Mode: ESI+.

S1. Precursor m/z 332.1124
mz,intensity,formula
98.984,15,
137.060,15,C8H9O2+
149.060,31,C9H9O2+
153.018,45,C7H5O4+
157.107,6,
167.070,11,C9H11O3+
170.085,6,
208.060,100,C10H10NO4+
286.105,12,C16H16NO4+ (loss of CH2O2)
316.776,7,
Likely formula C17H17NO6 ([M+H]+, ion C17H18NO6+). (p = 0.74). tR 174 s.

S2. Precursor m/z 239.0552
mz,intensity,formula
59.049,33,C3H7O+
91.054,14,C7H7+
95.086,4,
105.033,100,C7H5O+
147.044,21,C9H7O2+ (loss of C2H4O4)
151.039,24,C8H7O3+ (loss of C3H4O3)
163.075,83,
167.070,5,C9H11O3+ (loss of C2O3)
179.033,9,C9H7O4+ (loss of C2H4O2)
190.154,5,
Best ion formula, uncertain: C11H11O6+. (p = 0.65). tR 185 s.
Possible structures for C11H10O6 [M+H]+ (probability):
- 0.19 2-(benzoyloxy)butanedioic acid, O=C(O)CC(OC(=O)c1ccccc1)C(=O)O
- 0.81 not listed

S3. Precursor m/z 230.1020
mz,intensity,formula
88.999,6,
113.964,6,
125.059,11,C7H9O2+
128.951,6,
141.000,6,
143.033,6,C6H7O4+ (loss of C4H9NO)
149.059,65,C9H9O2+ (loss of CH7NO3)
153.054,100,C8H9O3+ (loss of C2H7NO2)
167.070,26,C9H11O3+ (loss of CH5NO2)
195.065,38,C10H11O4+ (loss of H2O + NH3)
Likely formula C10H12O5 ([M+NH4]+, ion C10H16NO5+). (p = 0.97). tR 191 s.

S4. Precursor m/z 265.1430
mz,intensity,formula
93.070,24,C7H9+
95.050,19,C6H7O+
95.086,28,C7H11+
123.080,100,C8H11O+
145.101,13,C11H13+
147.080,9,C10H11O+
159.117,14,C12H15+
177.091,54,C11H13O2+ (loss of C4H8O2)
201.127,11,C14H17O+ (loss of CH2O2 + H2O)
247.134,10,
Ion formula C15H21O4+; adduct and structure open. (p = 1.00). tR 194 s.

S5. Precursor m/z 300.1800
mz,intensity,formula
121.065,8,C8H9O+
123.080,29,C8H11O+
145.101,9,C11H13+
187.111,9,C13H15O+
189.128,10,C13H17O+
201.127,9,C14H17O+ (loss of CH9NO4)
219.138,16,C14H19O2+ (loss of CH7NO3)
229.123,13,C15H17O2+ (loss of H9NO3)
247.132,100,C15H19O3+ (loss of 2 H2O + NH3)
265.143,61,C15H21O4+ (loss of H2O + NH3)
Likely formula C15H22O5 ([M+NH4]+, ion C15H26NO5+). (p = 0.97). tR 198 s.

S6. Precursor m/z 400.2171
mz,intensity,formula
57.034,11,C3H5O+
71.049,59,C4H7O+
83.049,7,C5H7O+
85.028,100,C4H5O2+
99.043,3,
111.044,5,C6H7O2+
127.039,6,C6H7O3+
129.055,26,C6H9O3+
218.060,3,
319.769,3,
Likely formula C16H30O10 ([M+NH4]+, ion C16H34NO10+). (p = 0.97). tR 201 s.
Possible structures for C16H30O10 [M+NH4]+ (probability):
- 0.08 CCCCOC1OC(COC2OC(C)C(O)C(O)C2O)C(O)C(O)C1O (in silico)
- 0.06 CC1OC(OCC2OC(OC(C)(C)C)C(O)C(O)C2O)C(O)C(O)C1O
- 0.04 CCCCOC1OC(CO)C(O)C(O)C1OC1OC(C)C(O)C(O)C1O (in silico)
- 0.03 CCC(C)OC1OC(COC2OC(C)C(O)C(O)C2O)C(O)C(O)C1O (in silico)
- 0.79 not listed

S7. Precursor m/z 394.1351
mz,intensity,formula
64.986,4,HO4+
69.082,5,
79.944,4,
95.013,24,C5H3O2+
113.023,68,C5H5O3+
137.060,7,C8H9O2+
169.049,100,C8H9O4+
381.776,5,
Likely formula C15H20O11 ([M+NH4]+, ion C15H24NO11+). Class: Carboxylic acids and derivatives. (p = 0.95). tR 202 s.
Possible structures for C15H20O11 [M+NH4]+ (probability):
- 0.07 (2,3,5,6-tetraacetyloxyoxan-4-yl) acetate, CC(=O)OC1OC(OC(C)=O)C(OC(C)=O)C(OC(C)=O)C1OC(C)=O
- 0.07 COC1OC(C(=O)OC(C)=O)C(OC(C)=O)C(OC(C)=O)C1OC(C)=O
- 0.04 COC(=O)C1OC(OC(C)=O)C(OC(C)=O)C(OC(C)=O)C1OC(C)=O
- 0.82 not listed

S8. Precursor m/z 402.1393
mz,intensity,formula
219.065,29,C12H11O4+
229.086,13,C14H13O3+
243.065,16,C14H11O4+
247.096,20,C14H15O4+
257.080,35,C15H13O4+
260.068,20,C14H12O5+•
275.091,100,C15H15O5+
277.070,26,C14H13O6+
287.055,16,C15H11O6+
319.080,16,C16H15O7+ (loss of CH9NO3)
Likely formula C17H20O10 ([M+NH4]+, ion C17H24NO10+). (p = 0.96). tR 214 s.

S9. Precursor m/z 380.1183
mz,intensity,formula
85.028,3,
95.012,21,C5H3O2+
113.023,91,C5H5O3+
141.018,10,C6H5O4+
157.084,2,
169.049,100,C8H9O4+
170.053,7,
187.060,16,C8H11O5+
216.024,2,
354.240,2,
Likely formula C14H18O11 ([M+NH4]+, ion C14H22NO11+). Class: Organooxygen compounds. (p = 0.99). tR 216 s.
Possible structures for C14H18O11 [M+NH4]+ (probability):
- 0.09 O=C(OCC(CO)OC1OC(C(=O)O)C(O)C(O)C1O)c1ccco1 (in silico)
- 0.05 O=C(OCC(O)COC1OC(C(=O)O)C(O)C(O)C1O)c1ccco1 (in silico)
- 0.86 not listed

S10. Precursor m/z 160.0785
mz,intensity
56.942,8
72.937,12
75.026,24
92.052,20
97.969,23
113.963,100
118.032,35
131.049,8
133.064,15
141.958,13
No annotation. tR 217 s.

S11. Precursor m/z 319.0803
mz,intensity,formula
81.033,7,C5H5O+
97.028,6,C5H5O2+
121.028,100,C7H5O2+
137.060,54,C8H9O2+
139.039,23,C7H7O3+
153.018,7,C7H5O4+
153.054,32,C8H9O3+
157.049,6,C7H9O4+
167.071,6,C9H11O3+
265.070,11,C13H13O6+ (loss of C3H2O)
Best ion formula, uncertain: C16H15O7+. (p = 0.87). tR 223 s.

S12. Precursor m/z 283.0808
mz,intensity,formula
81.033,16,C5H5O+
85.028,3,
95.049,2,
97.028,3,
109.028,2,
121.028,100,C7H5O2+
139.039,11,C7H7O3+
191.033,14,C10H7O4+ (loss of C3H8O3)
237.040,3,
265.070,2,
Ion formula C13H15O7+; adduct and structure open. (p = 1.00). tR 226 s.

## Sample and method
Listed for the study as a whole: Bacteria, Fungi
Mass spectrometer: Q Exactive Plus
Study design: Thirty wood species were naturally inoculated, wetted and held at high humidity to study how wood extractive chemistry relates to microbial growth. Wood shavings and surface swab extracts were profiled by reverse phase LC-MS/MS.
Method: reverse phase LC-MS/MS, Q Exactive Plus
Material: wood shavings extract
Extract: 50% methanol soak
Project: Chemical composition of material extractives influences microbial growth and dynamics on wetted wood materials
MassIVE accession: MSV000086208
